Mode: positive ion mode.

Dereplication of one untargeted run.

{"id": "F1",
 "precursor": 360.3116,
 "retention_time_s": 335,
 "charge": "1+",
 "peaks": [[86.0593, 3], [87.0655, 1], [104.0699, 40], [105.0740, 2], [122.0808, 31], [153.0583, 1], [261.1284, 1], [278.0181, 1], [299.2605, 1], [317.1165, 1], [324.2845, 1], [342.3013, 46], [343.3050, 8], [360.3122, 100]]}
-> Likely formula C20H41NO4 ([M+H]+, ion C20H42NO4+). Estimated probability 0.97.
Chance of each structure for C20H41NO4 [M+H]+: [2-amino-3-hydroxy-2-(hydroxymethyl)propyl] hexadecanoate, CCCCCCCCCCCCCCCC(=O)OCC(N)(CO)CO (43%); [bis(2-hydroxyethyl)amino] hexadecanoate, CCCCCCCCCCCCCCCC(=O)ON(CCO)CCO (27%); other (30%)
Fragment ions: 86.0593: C4H8NO+; 104.0699: C4H10NO2+; 122.0808: C4H12NO3+; 342.3013: C20H40NO3+; 360.3122: C20H42NO4+ precursor

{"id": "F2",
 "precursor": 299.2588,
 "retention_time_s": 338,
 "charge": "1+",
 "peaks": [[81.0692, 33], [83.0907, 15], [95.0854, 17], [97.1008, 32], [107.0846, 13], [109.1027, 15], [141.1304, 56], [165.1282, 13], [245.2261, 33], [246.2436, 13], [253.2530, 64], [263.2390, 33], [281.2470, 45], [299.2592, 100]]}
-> Ion formula C18H35O3+; adduct and structure open. Estimated probability 1.00.
Fragment ions: 81.0692: C6H9+; 95.0854: C7H11+; 97.1008: C7H13+; 107.0846: C8H11+; 245.2261: C18H29+; 253.2530: C17H33O+; 281.2470: C18H33O2+; 299.2592: C18H35O3+ precursor

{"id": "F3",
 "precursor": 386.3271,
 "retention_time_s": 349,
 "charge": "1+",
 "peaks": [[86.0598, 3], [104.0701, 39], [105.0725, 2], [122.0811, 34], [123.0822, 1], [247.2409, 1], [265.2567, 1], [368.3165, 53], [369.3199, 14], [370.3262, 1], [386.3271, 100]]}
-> Ion formula C22H44NO4+; adduct and structure open. Estimated probability 1.00.
Fragment ions: 86.0598: C4H8NO+; 104.0701: C4H10NO2+; 122.0811: C4H12NO3+; 368.3165: C22H42NO3+; 386.3271: C22H44NO4+ precursor

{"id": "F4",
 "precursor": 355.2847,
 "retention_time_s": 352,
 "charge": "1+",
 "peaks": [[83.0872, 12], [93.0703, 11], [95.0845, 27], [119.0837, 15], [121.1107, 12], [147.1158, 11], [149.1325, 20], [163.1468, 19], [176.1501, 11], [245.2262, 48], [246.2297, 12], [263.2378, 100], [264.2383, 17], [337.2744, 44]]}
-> Lipid MG 18:2 (C21H38O4, [M+H]+); chains and positions are not fixed. Estimated probability 0.93.
Fragment ions: 93.0703: C7H9+; 95.0845: C7H11+; 147.1158: C11H15+; 149.1325: C11H17+; 245.2262: C18H29+; 263.2378: C18H31O+; 337.2744: C21H37O3+

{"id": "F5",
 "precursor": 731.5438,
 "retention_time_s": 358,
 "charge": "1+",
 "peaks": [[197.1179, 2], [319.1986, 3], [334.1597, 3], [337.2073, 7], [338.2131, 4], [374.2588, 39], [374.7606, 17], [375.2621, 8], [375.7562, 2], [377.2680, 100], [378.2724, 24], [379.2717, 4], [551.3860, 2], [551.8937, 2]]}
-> Ion formula C42H76NaO8+; adduct and structure open. Estimated probability 0.99.

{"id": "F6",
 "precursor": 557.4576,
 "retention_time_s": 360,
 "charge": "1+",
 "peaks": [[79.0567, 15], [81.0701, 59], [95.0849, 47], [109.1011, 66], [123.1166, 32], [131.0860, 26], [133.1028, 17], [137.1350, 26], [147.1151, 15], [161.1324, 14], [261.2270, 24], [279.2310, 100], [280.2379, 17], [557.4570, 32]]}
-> Ion formula C36H61O4+; adduct and structure open. Estimated probability 1.00.
Fragment ions: 81.0701: C6H9+; 95.0849: C7H11+; 109.1011: C8H13+; 123.1166: C9H15+; 131.0860: C10H11+; 161.1324: C12H17+; 279.2310: C18H31O2+; 557.4570: C36H61O4+ precursor

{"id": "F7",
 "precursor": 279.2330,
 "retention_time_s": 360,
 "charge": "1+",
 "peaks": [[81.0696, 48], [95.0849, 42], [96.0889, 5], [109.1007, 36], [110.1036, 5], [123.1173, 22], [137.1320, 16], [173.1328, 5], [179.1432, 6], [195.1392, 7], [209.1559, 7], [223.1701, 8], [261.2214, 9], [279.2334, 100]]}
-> Ion formula C18H31O2+; adduct and structure open. Estimated probability 1.00.
Fragment ions: 81.0696: C6H9+; 95.0849: C7H11+; 109.1007: C8H13+; 123.1173: C9H15+; 137.1320: C10H17+; 179.1432: C12H19O+; 223.1701: C14H23O2+; 261.2214: C18H29O+; 279.2334: C18H31O2+ precursor

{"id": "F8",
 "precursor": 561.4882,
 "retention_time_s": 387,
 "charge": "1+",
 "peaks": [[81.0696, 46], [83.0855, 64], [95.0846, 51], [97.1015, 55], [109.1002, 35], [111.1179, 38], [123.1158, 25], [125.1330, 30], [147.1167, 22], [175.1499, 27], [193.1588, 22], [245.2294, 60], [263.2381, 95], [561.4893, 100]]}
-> Ion formula C36H65O4+; adduct and structure open. Estimated probability 1.00.
Fragment ions: 81.0696: C6H9+; 83.0855: C6H11+; 95.0846: C7H11+; 97.1015: C7H13+; 109.1002: C8H13+; 123.1158: C9H15+; 125.1330: C9H17+; 147.1167: C11H15+; 193.1588: C13H21O+; 263.2381: C18H31O+; 561.4893: C36H65O4+ precursor

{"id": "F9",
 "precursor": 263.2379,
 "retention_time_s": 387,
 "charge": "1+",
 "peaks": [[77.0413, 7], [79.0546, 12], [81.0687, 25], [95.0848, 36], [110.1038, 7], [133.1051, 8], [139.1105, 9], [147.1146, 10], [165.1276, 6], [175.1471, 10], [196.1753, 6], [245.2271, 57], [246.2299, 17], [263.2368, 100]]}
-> Ion formula C18H31O+; adduct and structure open. May be an in-source fragment. Estimated probability 1.00. Possibly an in-source product of F8.
Fragment ions: 79.0546: C6H7+; 81.0687: C6H9+; 95.0848: C7H11+; 139.1105: C9H15O+; 165.1276: C11H17O+; 175.1471: C13H19+; 245.2271: C18H29+; 263.2368: C18H31O+ precursor

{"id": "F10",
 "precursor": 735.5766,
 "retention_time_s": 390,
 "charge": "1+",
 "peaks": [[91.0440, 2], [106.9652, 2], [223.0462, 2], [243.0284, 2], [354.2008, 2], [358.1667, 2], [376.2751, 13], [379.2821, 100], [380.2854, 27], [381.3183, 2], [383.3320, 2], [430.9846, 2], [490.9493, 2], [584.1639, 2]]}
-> Ion formula C42H80NaO8+; adduct and structure open. Estimated probability 0.95.

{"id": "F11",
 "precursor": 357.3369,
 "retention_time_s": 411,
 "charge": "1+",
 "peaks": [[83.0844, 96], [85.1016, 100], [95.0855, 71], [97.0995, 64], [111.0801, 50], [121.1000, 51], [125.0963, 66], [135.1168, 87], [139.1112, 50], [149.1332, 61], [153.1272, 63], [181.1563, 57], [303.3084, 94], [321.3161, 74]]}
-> Ion formula C22H45O3+; adduct and structure open. Another ion of the same compound would help confirm this. Estimated probability 0.98.
Fragment ions: 83.0844: C6H11+; 85.1016: C6H13+; 95.0855: C7H11+; 111.0801: C7H11O+; 121.1000: C9H13+; 125.0963: C8H13O+; 135.1168: C10H15+; 139.1112: C9H15O+; 149.1332: C11H17+; 153.1272: C10H17O+; 321.3161: C22H41O+

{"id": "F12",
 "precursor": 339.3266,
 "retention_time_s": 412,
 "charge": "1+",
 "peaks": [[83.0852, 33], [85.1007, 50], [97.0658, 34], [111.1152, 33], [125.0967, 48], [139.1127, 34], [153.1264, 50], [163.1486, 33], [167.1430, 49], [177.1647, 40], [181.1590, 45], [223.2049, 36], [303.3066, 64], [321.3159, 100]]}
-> Ion formula C22H43O2+; adduct and structure open. Estimated probability 1.00.
Fragment ions: 83.0852: C6H11+; 85.1007: C6H13+; 125.0967: C8H13O+; 153.1264: C10H17O+; 163.1486: C12H19+; 167.1430: C11H19O+; 177.1647: C13H21+; 181.1590: C12H21O+; 223.2049: C15H27O+; 321.3159: C22H41O+
